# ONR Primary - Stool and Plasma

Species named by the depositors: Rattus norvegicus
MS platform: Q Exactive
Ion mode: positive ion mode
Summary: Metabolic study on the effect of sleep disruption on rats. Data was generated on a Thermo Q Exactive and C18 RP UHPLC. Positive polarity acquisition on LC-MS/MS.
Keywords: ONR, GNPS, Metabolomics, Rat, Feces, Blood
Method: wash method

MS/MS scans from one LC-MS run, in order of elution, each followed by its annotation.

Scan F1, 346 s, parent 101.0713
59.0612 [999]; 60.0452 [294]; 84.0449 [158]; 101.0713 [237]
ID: Likely formula C4H8N2O ([M+H]+, ion C4H9N2O+). Class: Carboxylic acids and derivatives.
Peaks: 101.0713: precursor | 84.0449: C4H6NO+ (NH3 lost) | 60.0452: C2H6NO+ (C2H3N lost) | 59.0612: C2H7N2+ (C2H2O lost)

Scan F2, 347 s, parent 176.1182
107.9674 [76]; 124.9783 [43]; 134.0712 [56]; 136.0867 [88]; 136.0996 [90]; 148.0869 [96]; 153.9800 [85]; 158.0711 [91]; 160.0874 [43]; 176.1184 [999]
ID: Ion formula C10H14N3+; adduct and structure open.
Peaks: 176.1184: precursor | 160.0874: C9H10N3+ (CH4 lost) | 148.0869: C8H10N3+ (C2H4 lost) | 136.0996: C8H12N2+• | 136.0867: C7H10N3+ (C3H4 lost) | 134.0712: C7H8N3+ (C3H6 lost)

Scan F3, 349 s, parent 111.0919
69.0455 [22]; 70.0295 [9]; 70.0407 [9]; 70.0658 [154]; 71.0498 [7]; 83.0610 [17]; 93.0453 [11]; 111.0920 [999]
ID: Ion formula C6H11N2+; adduct and structure open.
Peaks: 111.0920: precursor | 83.0610: C4H7N2+ (C2H4 lost) | 70.0658: C4H8N+ (C2H3N lost) | 69.0455: C3H5N2+ (C3H6 lost)

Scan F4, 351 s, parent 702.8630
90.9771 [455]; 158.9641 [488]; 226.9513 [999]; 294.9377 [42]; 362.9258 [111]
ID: No confident match or formula.

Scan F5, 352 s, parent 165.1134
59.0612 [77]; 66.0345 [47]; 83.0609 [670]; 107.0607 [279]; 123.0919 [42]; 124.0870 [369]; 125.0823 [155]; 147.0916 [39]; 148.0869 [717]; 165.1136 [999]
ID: Ion formula C8H13N4+; adduct and structure open.
Peaks: 165.1136: precursor | 148.0869: C8H10N3+ (NH3 lost) | 125.0823: C5H9N4+ (C3H4 lost) | 124.0870: C6H10N3+ (C2H3N lost) | 123.0919: C7H11N2+ (CH2N2 lost) | 107.0607: C6H7N2+ (C2H6N2 lost) | 83.0609: C4H7N2+ (C4H6N2 lost) | 66.0345: C4H4N+ (C4H9N3 lost) | 59.0612: C2H7N2+

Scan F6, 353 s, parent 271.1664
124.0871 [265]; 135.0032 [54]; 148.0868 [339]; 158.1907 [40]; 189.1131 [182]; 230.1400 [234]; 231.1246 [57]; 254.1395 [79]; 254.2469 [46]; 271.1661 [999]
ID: Tentative composition C14H19N6+.
Peaks: 271.1661: precursor | 254.1395: C14H16N5+ (NH3 lost) | 230.1400: C12H16N5+ (C2H3N lost) | 189.1131: C10H13N4+ (C4H6N2 lost) | 148.0868: C8H10N3+ | 124.0871: C6H10N3+

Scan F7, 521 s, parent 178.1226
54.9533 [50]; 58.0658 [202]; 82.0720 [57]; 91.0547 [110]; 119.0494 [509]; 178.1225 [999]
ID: Ion formula C11H16NO+; adduct and structure open.
Possible structures for C11H16NO [M]+ (probability): (3-formylphenyl)methyl-trimethylazanium, C[N+](C)(C)Cc1cccc(C=O)c1, p=19% | (2-formylphenyl)methyl-trimethylazanium, C[N+](C)(C)Cc1ccccc1C=O, p=19% | trimethyl(phenacyl)azanium, C[N+](C)(C)CC(=O)c1ccccc1, p=16% | (4-formylphenyl)methyl-trimethylazanium, C[N+](C)(C)Cc1ccc(C=O)cc1, p=4% | none of these, p=42%
Peaks: 178.1225: precursor | 119.0494: C8H7O+ (C3H9N lost) | 91.0547: C7H7+ (C4H9NO lost) | 58.0658: C3H8N+

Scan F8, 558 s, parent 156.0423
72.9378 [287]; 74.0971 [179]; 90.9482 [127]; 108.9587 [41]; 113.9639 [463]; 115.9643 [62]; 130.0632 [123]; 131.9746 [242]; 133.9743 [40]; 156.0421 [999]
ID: No annotation.

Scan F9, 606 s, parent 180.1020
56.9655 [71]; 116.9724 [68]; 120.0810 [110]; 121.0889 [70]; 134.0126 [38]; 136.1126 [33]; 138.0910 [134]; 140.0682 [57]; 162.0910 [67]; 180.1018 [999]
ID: Ion formula C10H14NO2+; adduct and structure open.
Peaks: 180.1018: precursor | 162.0910: C10H12NO+ (H2O lost) | 138.0910: C8H12NO+ (C2H2O lost) | 136.1126: C9H14N+ (CO2 lost) | 121.0889: C8H11N+• | 120.0810: C8H10N+ (C2H4O2 lost)

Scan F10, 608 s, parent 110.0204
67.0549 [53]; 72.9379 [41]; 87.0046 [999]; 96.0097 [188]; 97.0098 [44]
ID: Unknown.

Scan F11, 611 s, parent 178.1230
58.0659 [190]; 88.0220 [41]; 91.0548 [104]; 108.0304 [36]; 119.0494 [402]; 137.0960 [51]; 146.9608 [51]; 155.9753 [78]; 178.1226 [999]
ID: Ion formula C11H16NO+; adduct and structure open.
Possible structures for C11H16NO [M]+ (probability): (3-formylphenyl)methyl-trimethylazanium, C[N+](C)(C)Cc1cccc(C=O)c1, p=18% | (2-formylphenyl)methyl-trimethylazanium, C[N+](C)(C)Cc1ccccc1C=O, p=18% | trimethyl(phenacyl)azanium, C[N+](C)(C)CC(=O)c1ccccc1, p=16% | (4-formylphenyl)methyl-trimethylazanium, C[N+](C)(C)Cc1ccc(C=O)cc1, p=4% | none of these, p=44%
Peaks: 178.1226: precursor | 137.0960: C9H13O+ (C2H3N lost) | 119.0494: C8H7O+ (C3H9N lost) | 91.0548: C7H7+ (C4H9NO lost) | 58.0659: C3H8N+

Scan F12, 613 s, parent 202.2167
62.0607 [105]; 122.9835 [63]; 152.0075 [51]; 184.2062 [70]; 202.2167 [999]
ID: Ion formula C12H28NO+; adduct and structure open.
Peaks: 202.2167: precursor | 184.2062: C12H26N+ (H2O lost) | 62.0607: C2H8NO+

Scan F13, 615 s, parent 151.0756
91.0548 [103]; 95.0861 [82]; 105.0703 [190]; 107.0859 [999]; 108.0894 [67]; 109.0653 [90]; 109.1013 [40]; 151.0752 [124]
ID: Likely formula C9H10O2 ([M+H]+, ion C9H11O2+).
Possible structures for C9H10O2 [M+H]+ (probability): 3,4-Dimethylbenzoic acid, Cc1ccc(C(=O)O)cc1C, p=12% | Hydrocinnamic acid, O=C(O)CCc1ccccc1, p=9% | 3,5-dimethylbenzoic acid, Cc1cc(C)cc(C(=O)O)c1, p=8% | 2,3-dimethylbenzoic acid, Cc1cccc(C(=O)O)c1C, p=7% | 2,4-dimethylbenzoic acid, Cc1ccc(C(=O)O)c(C)c1, p=5% | none of these, p=59%
Peaks: 151.0752: precursor | 109.0653: C7H9O+ (C2H2O lost) | 107.0859: C8H11+ (CO2 lost) | 105.0703: C8H9+ (CH2O2 lost) | 95.0861: C7H11+ (C2O2 lost) | 91.0548: C7H7+ (C2H4O2 lost)

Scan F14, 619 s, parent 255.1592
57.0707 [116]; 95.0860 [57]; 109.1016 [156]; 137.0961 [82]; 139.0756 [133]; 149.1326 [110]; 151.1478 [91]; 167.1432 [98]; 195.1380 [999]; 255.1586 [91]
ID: Likely formula C14H22O4 ([M+H]+, ion C14H23O4+).
Peaks: 255.1586: precursor | 195.1380: C12H19O2+ (C2H4O2 lost) | 167.1432: C11H19O+ (C3H4O3 lost) | 151.1478: C11H19+ | 149.1326: C11H17+ | 139.0756: C8H11O2+ | 137.0961: C9H13O+ | 109.1016: C8H13+ | 95.0860: C7H11+ | 57.0707: C4H9+

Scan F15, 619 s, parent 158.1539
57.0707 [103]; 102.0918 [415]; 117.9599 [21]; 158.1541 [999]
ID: Likely formula C9H19NO ([M+H]+, ion C9H20NO+).
Peaks: 158.1541: precursor | 102.0918: C5H12NO+ (C4H8 lost) | 57.0707: C4H9+

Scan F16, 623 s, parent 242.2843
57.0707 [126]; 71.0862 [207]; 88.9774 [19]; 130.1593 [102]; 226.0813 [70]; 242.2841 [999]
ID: Ion formula C16H36N+; adduct and structure open. Class: Organonitrogen compounds.
Peaks: 242.2841: precursor | 130.1593: C8H20N+ | 71.0862: C5H11+ | 57.0707: C4H9+

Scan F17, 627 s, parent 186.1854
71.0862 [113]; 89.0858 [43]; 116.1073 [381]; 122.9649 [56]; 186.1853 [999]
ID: Likely formula C11H23NO ([M+H]+, ion C11H24NO+).
Peaks: 186.1853: precursor | 116.1073: C6H14NO+ (C5H10 lost) | 71.0862: C5H11+

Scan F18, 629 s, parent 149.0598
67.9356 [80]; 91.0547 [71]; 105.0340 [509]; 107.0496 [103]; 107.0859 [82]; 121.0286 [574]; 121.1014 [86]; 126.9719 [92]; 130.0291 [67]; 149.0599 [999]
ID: Ion formula C9H9O2+; adduct and structure open.
Peaks: 149.0599: precursor | 121.0286: C7H5O2+ (C2H4 lost) | 107.0496: C7H7O+ (C2H2O lost) | 105.0340: C7H5O+ (C2H4O lost) | 91.0547: C7H7+ (C2H2O2 lost)

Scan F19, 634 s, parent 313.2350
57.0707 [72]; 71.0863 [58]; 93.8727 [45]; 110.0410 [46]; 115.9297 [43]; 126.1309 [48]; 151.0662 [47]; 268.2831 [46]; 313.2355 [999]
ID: No confident match or formula.

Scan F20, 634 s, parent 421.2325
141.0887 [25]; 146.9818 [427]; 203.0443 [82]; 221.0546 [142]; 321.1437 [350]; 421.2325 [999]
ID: Likely formula C18H39O7P ([M+Na]+, ion C18H39NaO7P+).
Peaks: 421.2325: precursor | 321.1437: C12H27NaO6P+ | 221.0546: C6H15NaO5P+ | 203.0443: C6H13NaO4P+ | 146.9818: C2H5NaO4P+ | 141.0887: C6H14NaO2+

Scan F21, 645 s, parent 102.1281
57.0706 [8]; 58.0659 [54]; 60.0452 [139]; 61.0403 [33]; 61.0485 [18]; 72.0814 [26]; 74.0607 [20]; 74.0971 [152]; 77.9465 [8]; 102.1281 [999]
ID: Likely formula C6H15N ([M+H]+, ion C6H16N+).
Possible structures for C6H15N [M+H]+ (probability): Triethylamine, CCN(CC)CC, p=51% | none of these, p=49%
Peaks: 102.1281: precursor | 74.0971: C4H12N+ (C2H4 lost) | 72.0814: C4H10N+ (C2H6 lost) | 58.0659: C3H8N+ (C3H8 lost) | 57.0706: C4H9+ (C2H7N lost)

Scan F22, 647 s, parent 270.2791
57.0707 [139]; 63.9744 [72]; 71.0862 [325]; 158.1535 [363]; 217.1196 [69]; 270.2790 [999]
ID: Likely formula C17H35NO ([M+H]+, ion C17H36NO+).
Possible structures for C17H35NO [M+H]+ (probability): N,N-bis(2-ethylhexyl)formamide, CCCCC(CC)CN(C=O)CC(CC)CCCC, p=16% | N,N-dioctylformamide, CCCCCCCCN(C=O)CCCCCCCC, p=6% | N-octylnonanamide, CCCCCCCCNC(=O)CCCCCCCC, p=4% | none of these, p=74%
Peaks: 270.2790: precursor | 158.1535: C9H20NO+ | 71.0862: C5H11+ | 57.0707: C4H9+

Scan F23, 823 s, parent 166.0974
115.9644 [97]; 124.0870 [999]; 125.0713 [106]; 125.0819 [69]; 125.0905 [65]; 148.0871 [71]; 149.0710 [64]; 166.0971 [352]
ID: Ion formula C8H12N3O+; adduct and structure open.
Peaks: 166.0971: precursor | 149.0710: C8H9N2O+ (NH3 lost) | 148.0871: C8H10N3+ (H2O lost) | 125.0713: C6H9N2O+ (C2H3N lost) | 124.0870: C6H10N3+ (C2H2O lost)

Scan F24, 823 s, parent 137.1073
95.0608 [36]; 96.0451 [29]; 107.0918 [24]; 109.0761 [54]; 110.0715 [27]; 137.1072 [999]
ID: Likely formula C8H12N2 ([M+H]+, ion C8H13N2+).
Possible structures for C8H12N2 [M+H]+ (probability): 2-Methyl-3-propylpyrazine, CCCc1nccnc1C, p=15% | 2-Methyl-5-propylpyrazine, CCCc1cnc(C)cn1, p=8% | 2-cyclobutyl-1-methylimidazole, Cn1ccnc1C1CCC1, p=5% | none of these, p=72%
Peaks: 137.1072: precursor | 109.0761: C6H9N2+ (C2H4 lost) | 95.0608: C5H7N2+ (C3H6 lost)

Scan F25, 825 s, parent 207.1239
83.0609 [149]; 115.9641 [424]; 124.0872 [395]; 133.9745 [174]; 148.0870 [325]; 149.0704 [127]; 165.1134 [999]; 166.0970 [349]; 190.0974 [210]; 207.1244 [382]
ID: Ion formula C10H15N4O+; adduct and structure open.
Peaks: 207.1244: precursor | 190.0974: C10H12N3O+ (NH3 lost) | 166.0970: C8H12N3O+ (C2H3N lost) | 165.1134: C8H13N4+ (C2H2O lost) | 149.0704: C8H9N2O+ (C2H6N2 lost) | 148.0870: C8H10N3+ (C2H5NO lost) | 124.0872: C6H10N3+ (C4H5NO lost) | 83.0609: C4H7N2+

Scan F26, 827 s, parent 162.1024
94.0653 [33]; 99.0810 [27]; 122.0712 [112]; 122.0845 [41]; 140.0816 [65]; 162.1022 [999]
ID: Likely formula C9H11N3 ([M+H]+, ion C9H12N3+).
Peaks: 162.1022: precursor | 122.0845: C7H10N2+• | 122.0712: C6H8N3+ (C3H4 lost) | 94.0653: C6H8N+ (C3H4N2 lost)

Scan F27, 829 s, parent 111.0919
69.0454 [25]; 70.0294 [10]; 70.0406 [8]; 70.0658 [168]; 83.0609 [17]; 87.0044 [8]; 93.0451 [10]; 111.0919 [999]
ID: Ion formula C6H11N2+; adduct and structure open.
Peaks: 111.0919: precursor | 83.0609: C4H7N2+ (C2H4 lost) | 70.0658: C4H8N+ (C2H3N lost) | 69.0454: C3H5N2+ (C3H6 lost)

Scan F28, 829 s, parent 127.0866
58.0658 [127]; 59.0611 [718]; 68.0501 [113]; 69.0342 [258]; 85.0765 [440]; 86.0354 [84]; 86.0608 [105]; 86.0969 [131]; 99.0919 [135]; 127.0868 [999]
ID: Ion formula C6H11N2O+; adduct and structure open.
Peaks: 127.0868: precursor | 99.0919: C5H11N2+ (CO lost) | 86.0608: C4H8NO+ (C2H3N lost) | 85.0765: C4H9N2+ (C2H2O lost) | 69.0342: C4H5O+ (C2H6N2 lost) | 68.0501: C4H6N+ (C2H5NO lost) | 59.0611: C2H7N2+ (C4H4O lost) | 58.0658: C3H8N+ (C3H3NO lost)

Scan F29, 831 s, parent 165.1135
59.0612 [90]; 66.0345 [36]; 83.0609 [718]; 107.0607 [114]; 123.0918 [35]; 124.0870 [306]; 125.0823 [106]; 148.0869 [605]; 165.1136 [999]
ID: Ion formula C8H13N4+; adduct and structure open.
Peaks: 165.1136: precursor | 148.0869: C8H10N3+ (NH3 lost) | 125.0823: C5H9N4+ (C3H4 lost) | 124.0870: C6H10N3+ (C2H3N lost) | 123.0918: C7H11N2+ (CH2N2 lost) | 107.0607: C6H7N2+ (C2H6N2 lost) | 83.0609: C4H7N2+ (C4H6N2 lost) | 66.0345: C4H4N+ (C4H9N3 lost) | 59.0612: C2H7N2+

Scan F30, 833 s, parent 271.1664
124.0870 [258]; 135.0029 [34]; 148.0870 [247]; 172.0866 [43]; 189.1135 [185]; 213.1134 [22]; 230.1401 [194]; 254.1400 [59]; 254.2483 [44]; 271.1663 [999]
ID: Tentative composition C14H19N6+.
Peaks: 271.1663: precursor | 254.1400: C14H16N5+ (NH3 lost) | 230.1401: C12H16N5+ (C2H3N lost) | 213.1134: C12H13N4+ (C2H6N2 lost) | 189.1135: C10H13N4+ (C4H6N2 lost) | 172.0866: C10H10N3+ (C4H9N3 lost) | 148.0870: C8H10N3+ | 124.0870: C6H10N3+

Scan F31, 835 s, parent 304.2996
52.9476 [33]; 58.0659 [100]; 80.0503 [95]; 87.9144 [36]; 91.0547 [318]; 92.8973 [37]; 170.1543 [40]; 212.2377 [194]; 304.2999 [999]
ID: [M]+ of C21H38N: Benzododecinium, CCCCCCCCCCCC[N+](C)(C)Cc1ccccc1, or an isomer much like it. Class: Benzene and substituted derivatives.
Possible structures for C21H38N [M]+ (probability): Benzododecinium, CCCCCCCCCCCC[N+](C)(C)Cc1ccccc1, p=47% | none of these, p=53%
Peaks: 304.2999: precursor | 212.2377: C14H30N+ (C7H8 lost) | 91.0547: C7H7+ | 80.0503: C5H6N+ | 58.0659: C3H8N+

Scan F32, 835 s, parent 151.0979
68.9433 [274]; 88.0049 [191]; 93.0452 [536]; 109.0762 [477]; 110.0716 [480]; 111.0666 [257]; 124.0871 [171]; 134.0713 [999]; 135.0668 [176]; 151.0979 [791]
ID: Ion formula C7H11N4+; adduct and structure open.
Peaks: 151.0979: precursor | 135.0668: C6H7N4+ (CH4 lost) | 134.0713: C7H8N3+ (NH3 lost) | 124.0871: C6H10N3+ (HCN lost) | 111.0666: C4H7N4+ (C3H4 lost) | 110.0716: C5H8N3+ (C2H3N lost) | 109.0762: C6H9N2+ (CH2N2 lost) | 93.0452: C5H5N2+ (C2H6N2 lost)

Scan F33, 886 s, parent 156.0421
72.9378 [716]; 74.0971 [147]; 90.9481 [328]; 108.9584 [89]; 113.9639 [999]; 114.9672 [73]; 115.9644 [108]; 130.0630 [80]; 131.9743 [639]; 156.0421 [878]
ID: No confident match or formula.

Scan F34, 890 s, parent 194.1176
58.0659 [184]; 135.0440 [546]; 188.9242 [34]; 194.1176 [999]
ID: Likely formula C11H15NO2 ([M+H]+, ion C11H16NO2+).
Possible structures for C11H15NO2 [M+H]+ (probability): 1,3-Benzodioxolylbutanamine, CCC(N)Cc1ccc2c(c1)OCO2, p=28% | 3-[[ethyl(methyl)amino]methyl]benzoic acid, CCN(C)Cc1cccc(C(=O)O)c1, p=5% | none of these, p=67%
Peaks: 194.1176: precursor | 135.0440: C8H7O2+ (C3H9N lost) | 58.0659: C3H8N+
